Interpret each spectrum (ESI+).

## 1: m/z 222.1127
58.0660	37	C3H8N+ loss of C9H8O3
59.0738	4
90.9772	15
91.0548	6	C7H7+ loss of C5H9NO3
119.0495	64	C8H7O+ loss of C4H9NO2
120.0528	4
135.0442	7	C8H7O2+ loss of C4H9NO
149.0235	7	C8H5O3+ loss of C4H11N
163.0391	20	C9H7O3+ loss of C3H9N
178.1229	74	C11H16NO+ loss of CO2
179.1265	8
222.1125	100	C12H16NO3+ precursor
-> Ion formula C12H16NO3+; adduct and structure open. RT = 14 s.
Possible structures for C12H16NO3 [M]+ (probability): C[N+](C)(C)CC(=O)c1ccc(C(=O)O)cc1 (in silico) (9%); C[N+](C)(C)C(C(=O)O)C(=O)c1ccccc1 (in silico) (7%); something else (84%)

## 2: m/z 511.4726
57.0708	77	C4H9+
71.0863	100	C5H11+
80.9486	11
83.0499	4	C5H7O+
85.1018	90	C6H13+
89.0603	12
90.9772	9
99.1174	13	C7H15+
101.0602	50	C5H9O2+
107.9671	4
111.0445	38	C6H7O2+
113.1329	8	C8H17+
129.0549	76	C6H9O3+
133.0861	8
147.0654	66	C6H11O4+
232.9278	8
250.9391	9
282.9059	4
-> Ion formula C32H63O4+; adduct and structure open. Likely class: Fatty Acyls. RT = 15 s

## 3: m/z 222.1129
58.0661	35	C3H8N+ loss of C9H8O3
59.0738	3
90.9773	15
91.0548	6	C7H7+ loss of C5H9NO3
119.0496	60	C8H7O+ loss of C4H9NO2
120.0530	5
135.0444	7	C8H7O2+ loss of C4H9NO
149.0236	8	C8H5O3+ loss of C4H11N
163.0393	18	C9H7O3+ loss of C3H9N
178.1230	74	C11H16NO+ loss of CO2
179.1263	8
222.1127	100	C12H16NO3+ precursor
-> Ion formula C12H16NO3+; adduct and structure open. RT = 25 s.
Possible structures for C12H16NO3 [M]+ (probability): C[N+](C)(C)CC(=O)c1ccc(C(=O)O)cc1 (in silico) (9%); C[N+](C)(C)C(C(=O)O)C(=O)c1ccccc1 (in silico) (7%); something else (84%)

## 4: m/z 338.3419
57.0708	39	C4H9+
69.0708	61	C5H9+
71.0864	45	C5H11+
81.0706	46	C6H9+
83.0863	93	C6H11+
85.1019	29	C6H13+
95.0862	70	C7H11+
97.1018	100	C7H13+
100.0763	34	C5H10NO+
109.1017	49	C8H13+
111.0810	31	C7H11O+
111.1173	59	C8H15+
114.0919	38	C6H12NO+
121.1016	43	C9H13+
128.1073	28	C7H14NO+
135.1172	62	C10H15+
149.1329	40	C11H17+ loss of C11H27NO
338.3423	30	C22H44NO+ precursor
-> FA 22:1 amide, C22H43NO, [M+H]+ (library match). RT = 26 s

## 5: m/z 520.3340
80.9487	12
87.0449	11	C4H7O2+
89.0604	100	C4H9O2+
90.9774	14
105.0707	6	C8H9+
107.0710	6	C4H11O3+
107.9675	8
130.0867	5
133.0864	61	C6H13O3+
177.1127	9	C8H17O4+
232.9279	9
250.9396	10
299.0625	5
386.8536	10
404.8647	6
-> [M+NH4]+ of C22H46O12: undecaethylene glycol, OCCOCCOCCOCCOCCOCCOCCOCCOCCOCCOCCO, or an isomer much like it. RT = 27 s.
Possible structures for C22H46O12 [M+NH4]+ (probability): undecaethylene glycol, OCCOCCOCCOCCOCCOCCOCCOCCOCCOCCOCCO (41%); something else (59%)

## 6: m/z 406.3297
80.9485	11
82.9456	3
89.0603	9
90.9772	25
98.1050	4
232.9279	21
250.9396	23
255.9447	3
360.3239	100	C22H43NNaO+ loss of CH2O2
361.3278	16
406.3273	16	C23H45NNaO3+ precursor
-> Ion formula C23H45NNaO3+; adduct and structure open. Another ion of the same compound would help confirm this. RT = 29 s

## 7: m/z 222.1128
58.0661	36	C3H8N+ loss of C9H8O3
59.0738	4
68.0611	2
90.9773	14
91.0549	5	C7H7+ loss of C5H9NO3
119.0496	58	C8H7O+ loss of C4H9NO2
120.0530	4
135.0443	7	C8H7O2+ loss of C4H9NO
149.0236	7	C8H5O3+ loss of C4H11N
163.0393	19	C9H7O3+ loss of C3H9N
178.1231	72	C11H16NO+ loss of CO2
179.1264	8
222.1128	100	C12H16NO3+ precursor
-> Ion formula C12H16NO3+; adduct and structure open. RT = 46 s.
Possible structures for C12H16NO3 [M]+ (probability): C[N+](C)(C)CC(=O)c1ccc(C(=O)O)cc1 (in silico) (9%); C[N+](C)(C)C(C(=O)O)C(=O)c1ccccc1 (in silico) (7%); something else (84%)

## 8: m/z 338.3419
57.0708	41	C4H9+
69.0707	58	C5H9+
71.0864	44	C5H11+
81.0706	47	C6H9+
83.0863	94	C6H11+
85.1019	31	C6H13+
95.0862	65	C7H11+
97.1018	100	C7H13+
100.0762	34	C5H10NO+
109.1017	47	C8H13+
111.0810	32	C7H11O+
111.1173	59	C8H15+
114.0918	39	C6H12NO+
121.1016	44	C9H13+
128.1074	32	C7H14NO+
135.1171	54	C10H15+
149.1328	39	C11H17+ loss of C11H27NO
338.3419	32	C22H44NO+ precursor
-> Ion formula C22H44NO+; adduct and structure open. Likely class: Fatty Acyls. RT = 47 s

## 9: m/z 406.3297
80.9486	8
89.0603	6
90.9772	16
232.9292	11
250.9389	21
360.3240	100	C22H43NNaO+ loss of CH2O2
361.3271	19
406.3284	23	C23H45NNaO3+ precursor
-> Ion formula C23H45NNaO3+; adduct and structure open. Another ion of the same compound would help confirm this. RT = 50 s

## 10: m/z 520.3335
80.9487	11
87.0448	10	C4H7O2+
89.0604	100	C4H9O2+
90.9773	17
107.0707	6	C4H11O3+
107.9674	8
133.0862	63	C6H13O3+
177.1122	7	C8H17O4+
220.9351	5
232.9292	9
250.9394	9
386.8538	7
-> [M+NH4]+ of C22H46O12: undecaethylene glycol, OCCOCCOCCOCCOCCOCCOCCOCCOCCOCCOCCO, or an isomer much like it. RT = 51 s.
Possible structures for C22H46O12 [M+NH4]+ (probability): undecaethylene glycol, OCCOCCOCCOCCOCCOCCOCCOCCOCCOCCOCCO (41%); something else (59%)

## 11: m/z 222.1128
58.0661	36	C3H8N+ loss of C9H8O3
59.0738	4
90.9774	14
91.0548	6	C7H7+ loss of C5H9NO3
119.0496	59	C8H7O+ loss of C4H9NO2
120.0529	4
135.0443	6	C8H7O2+ loss of C4H9NO
149.0237	7	C8H5O3+ loss of C4H11N
163.0393	18	C9H7O3+ loss of C3H9N
178.1230	72	C11H16NO+ loss of CO2
179.1265	8
222.1128	100	C12H16NO3+ precursor
-> Ion formula C12H16NO3+; adduct and structure open. RT = 57 s.
Possible structures for C12H16NO3 [M]+ (probability): C[N+](C)(C)CC(=O)c1ccc(C(=O)O)cc1 (in silico) (9%); C[N+](C)(C)C(C(=O)O)C(=O)c1ccccc1 (in silico) (7%); something else (84%)

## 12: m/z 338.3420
57.0708	39	C4H9+
69.0707	49	C5H9+
71.0864	37	C5H11+
81.0706	44	C6H9+
83.0863	90	C6H11+
85.1019	29	C6H13+
95.0862	55	C7H11+
97.1018	100	C7H13+
100.0763	30	C5H10NO+
109.1016	50	C8H13+
111.0809	29	C7H11O+
111.1173	55	C8H15+
114.0918	39	C6H12NO+
121.1016	40	C9H13+
135.1171	52	C10H15+
149.1328	39	C11H17+ loss of C11H27NO
303.3047	30	C22H39+ loss of H2O + NH3
338.3420	30	C22H44NO+ precursor
-> Ion formula C22H44NO+; adduct and structure open. Likely class: Fatty Acyls. RT = 58 s

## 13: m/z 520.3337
80.9488	10
82.9456	5
87.0448	11	C4H7O2+
89.0604	100	C4H9O2+
90.9774	13
105.0704	5	C8H9+
107.0711	4
107.9672	8
133.0863	56	C6H13O3+
177.1126	9	C8H17O4+
232.9286	6
250.9403	8
299.0620	5
386.8536	7
-> [M+NH4]+ of C22H46O12: undecaethylene glycol, OCCOCCOCCOCCOCCOCCOCCOCCOCCOCCOCCO, or an isomer much like it. Likely class: Organooxygen compounds. RT = 63 s.
Possible structures for C22H46O12 [M+NH4]+ (probability): undecaethylene glycol, OCCOCCOCCOCCOCCOCCOCCOCCOCCOCCOCCO (41%); something else (59%)

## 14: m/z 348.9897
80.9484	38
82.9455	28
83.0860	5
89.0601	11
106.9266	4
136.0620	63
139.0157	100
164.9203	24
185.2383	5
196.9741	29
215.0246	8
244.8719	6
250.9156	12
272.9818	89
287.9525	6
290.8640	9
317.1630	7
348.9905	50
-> No annotation. RT = 91 s

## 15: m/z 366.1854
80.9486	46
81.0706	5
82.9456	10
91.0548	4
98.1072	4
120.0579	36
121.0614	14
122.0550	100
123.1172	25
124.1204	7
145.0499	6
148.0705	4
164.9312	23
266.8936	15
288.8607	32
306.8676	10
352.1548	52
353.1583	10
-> Unassigned. RT = 98 s

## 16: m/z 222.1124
58.0661	34	C3H8N+ loss of C9H8O3
59.0739	4
90.9774	9
91.0548	6	C7H7+ loss of C5H9NO3
119.0496	60	C8H7O+ loss of C4H9NO2
120.0529	5
135.0443	6	C8H7O2+ loss of C4H9NO
149.0237	7	C8H5O3+ loss of C4H11N
163.0393	19	C9H7O3+ loss of C3H9N
164.9202	7
164.9305	22
177.1277	3
178.1230	69	C11H16NO+ loss of CO2
179.1264	8
222.1128	100	C12H16NO3+ precursor
-> Ion formula C12H16NO3+; adduct and structure open. RT = 101 s.
Possible structures for C12H16NO3 [M]+ (probability): C[N+](C)(C)CC(=O)c1ccc(C(=O)O)cc1 (in silico) (9%); C[N+](C)(C)C(C(=O)O)C(=O)c1ccccc1 (in silico) (7%); something else (84%)

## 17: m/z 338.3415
57.0708	41	C4H9+
69.0708	55	C5H9+
71.0864	42	C5H11+
81.0707	49	C6H9+
83.0863	91	C6H11+
95.0862	59	C7H11+
97.1018	100	C7H13+
100.0763	36	C5H10NO+
109.1017	47	C8H13+
111.0810	31	C7H11O+
111.1174	61	C8H15+
114.0919	39	C6H12NO+
121.1017	47	C9H13+
123.1173	30
128.1074	29	C7H14NO+
135.1171	56	C10H15+
149.1328	44	C11H17+ loss of C11H27NO
303.3052	32	C22H39+ loss of H2O + NH3
-> Ion formula C22H44NO+; adduct and structure open. Likely class: Fatty Acyls. RT = 105 s

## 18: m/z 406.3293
80.9486	13
82.9456	6
90.9773	3
164.9204	4
360.3242	100	C22H43NNaO+ loss of CH2O2
361.3266	20
406.3291	24	C23H45NNaO3+ precursor
-> Ion formula C23H45NNaO3+; adduct and structure open. Another ion of the same compound would help confirm this. RT = 108 s

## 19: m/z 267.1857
80.9487	6
85.1019	4
166.0655	17	C12H8N+ loss of C6H15N
183.0921	93	C12H11N2+ loss of C6H12
184.0955	10
211.1233	38	C14H15N2+ loss of C4H8
253.1702	6	C17H21N2+ loss of CH2
267.1859	100	C18H23N2+ precursor
-> Ion formula C18H23N2+; adduct and structure open. RT = 108 s

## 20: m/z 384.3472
80.9486	82
81.0707	28	C6H9+
82.9456	17
83.0863	29	C6H11+
95.0863	29	C7H11+
97.1018	31	C7H13+
102.0920	55	C5H12NO+
109.1017	19	C8H13+
111.1174	21	C8H15+
119.0860	55	C9H11+
121.1018	17	C9H13+
123.1172	35
135.1172	19	C10H15+
164.9324	18
202.1076	22
266.8940	31
324.3265	100	C21H42NO+ loss of C2H4O2
338.3413	18
-> Ion formula C23H46NO3+; adduct and structure open. RT = 108 s

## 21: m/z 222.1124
58.0660	33	C3H8N+ loss of C9H8O3
59.0739	4
90.9773	16
91.0548	5	C7H7+ loss of C5H9NO3
119.0496	59	C8H7O+ loss of C4H9NO2
120.0528	5
135.0443	7	C8H7O2+ loss of C4H9NO
149.0236	7	C8H5O3+ loss of C4H11N
163.0392	18	C9H7O3+ loss of C3H9N
164.9201	5
164.9305	13
165.0550	3
178.1230	72	C11H16NO+ loss of CO2
179.1070	2
179.1262	8
222.1128	100	C12H16NO3+ precursor
-> Ion formula C12H16NO3+; adduct and structure open. RT = 112 s.
Possible structures for C12H16NO3 [M]+ (probability): C[N+](C)(C)CC(=O)c1ccc(C(=O)O)cc1 (in silico) (9%); C[N+](C)(C)C(C(=O)O)C(=O)c1ccccc1 (in silico) (7%); something else (84%)

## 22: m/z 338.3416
57.0708	44	C4H9+
69.0707	52	C5H9+
71.0864	37	C5H11+
81.0706	46	C6H9+
83.0863	92	C6H11+
85.1019	29	C6H13+
95.0862	58	C7H11+
97.1018	100	C7H13+
100.0762	29	C5H10NO+
109.1016	41	C8H13+
111.0809	28	C7H11O+
111.1173	56	C8H15+
114.0918	36	C6H12NO+
121.1016	39	C9H13+
135.1171	56	C10H15+
149.1328	36	C11H17+ loss of C11H27NO
303.3051	30	C22H39+ loss of H2O + NH3
338.3421	31	C22H44NO+ precursor
-> [M+H]+ of FA 22:1 amide, C22H43NO; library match, given at the level the spectrum supports. RT = 116 s

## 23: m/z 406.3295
80.9485	8
82.9456	3
90.9774	3
105.0375	3
164.9207	4
360.3242	100	C22H43NNaO+ loss of CH2O2
361.3278	18
406.3294	26	C23H45NNaO3+ precursor
-> Ion formula C23H45NNaO3+; adduct and structure open. Another ion of the same compound would help confirm this. RT = 118 s

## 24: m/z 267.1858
85.1019	4	C6H13+ loss of C12H10N2
166.0655	17	C12H8N+ loss of C6H15N
183.0921	90	C12H11N2+ loss of C6H12
184.0955	8
211.1232	5	C14H15N2+ loss of C4H8
267.1859	100	C18H23N2+ precursor
-> Ion formula C18H23N2+; adduct and structure open. RT = 120 s.
Possible structures for C18H22N2 [M+H]+ (probability): CC(C)CC(C)N=C1C=CC(=Nc2ccccc2)C=C1 (30%); CCC(C)C(C)N=C1C=CC(=Nc2ccccc2)C=C1 (4%); something else (66%)

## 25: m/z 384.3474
69.0707	23	C5H9+
80.9486	55
81.0706	28	C6H9+
82.9457	21
83.0863	36	C6H11+
95.0862	28	C7H11+
97.1017	39	C7H13+
102.0920	32	C5H12NO+
109.1018	22	C8H13+
111.1173	28	C8H15+
114.0916	19	C6H12NO+
121.1016	19	C9H13+
123.1173	29
135.1171	26	C10H15+
266.8947	31
303.3053	18	C22H39+ loss of CH7NO3
324.3263	100	C21H42NO+ loss of C2H4O2
338.3423	24	C22H44NO+ loss of CH2O2
-> Ion formula C23H46NO3+; adduct and structure open. RT = 120 s

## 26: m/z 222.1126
58.0660	36	C3H8N+ loss of C9H8O3
59.0738	4
90.9773	17
91.0549	6	C7H7+ loss of C5H9NO3
119.0496	59	C8H7O+ loss of C4H9NO2
120.0528	5
135.0443	7	C8H7O2+ loss of C4H9NO
149.0237	7	C8H5O3+ loss of C4H11N
163.0392	18	C9H7O3+ loss of C3H9N
164.9200	2
164.9319	6
178.1230	69	C11H16NO+ loss of CO2
179.1264	8
222.1127	100	C12H16NO3+ precursor
-> Ion formula C12H16NO3+; adduct and structure open. RT = 123 s.
Possible structures for C12H16NO3 [M]+ (probability): C[N+](C)(C)CC(=O)c1ccc(C(=O)O)cc1 (in silico) (9%); C[N+](C)(C)C(C(=O)O)C(=O)c1ccccc1 (in silico) (7%); something else (84%)

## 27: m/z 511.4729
57.0708	79	C4H9+
71.0864	100	C5H11+
80.9486	39
82.9456	11
83.0498	6	C5H7O+
85.1019	85	C6H13+
89.0604	15
90.9774	10
99.1175	13	C7H15+
101.0603	48	C5H9O2+
102.0919	4
111.0446	38	C6H7O2+
113.1332	7	C8H17+
127.1485	6	C9H19+
129.0550	80	C6H9O3+
133.0863	9
147.0654	76	C6H11O4+
316.8692	4
-> Ion formula C32H63O4+; adduct and structure open. RT = 124 s

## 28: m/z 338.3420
57.0708	36	C4H9+
69.0707	52	C5H9+
71.0864	44	C5H11+
81.0706	42	C6H9+
83.0863	89	C6H11+
85.1019	29	C6H13+
95.0861	57	C7H11+
97.1018	100	C7H13+
100.0763	32	C5H10NO+
109.1017	42	C8H13+
111.1173	58	C8H15+
114.0917	40	C6H12NO+
121.1016	42	C9H13+
128.1073	27	C7H14NO+
135.1171	55	C10H15+
149.1328	41	C11H17+ loss of C11H27NO
283.1696	44
338.3419	37	C22H44NO+ precursor
-> Ion formula C22H44NO+; adduct and structure open. Likely class: Fatty Acyls. RT = 127 s

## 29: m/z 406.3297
80.9485	4
360.3240	100	C22H43NNaO+ loss of CH2O2
361.3275	19
406.3291	21	C23H45NNaO3+ precursor
-> Ion formula C23H45NNaO3+; adduct and structure open. Another ion of the same compound would help confirm this. RT = 130 s

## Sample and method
Mass spectrometer: Q Exactive Plus
Study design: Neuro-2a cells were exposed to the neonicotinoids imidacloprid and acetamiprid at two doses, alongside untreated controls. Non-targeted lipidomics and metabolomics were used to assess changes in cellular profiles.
Run type: pooled QC
Title: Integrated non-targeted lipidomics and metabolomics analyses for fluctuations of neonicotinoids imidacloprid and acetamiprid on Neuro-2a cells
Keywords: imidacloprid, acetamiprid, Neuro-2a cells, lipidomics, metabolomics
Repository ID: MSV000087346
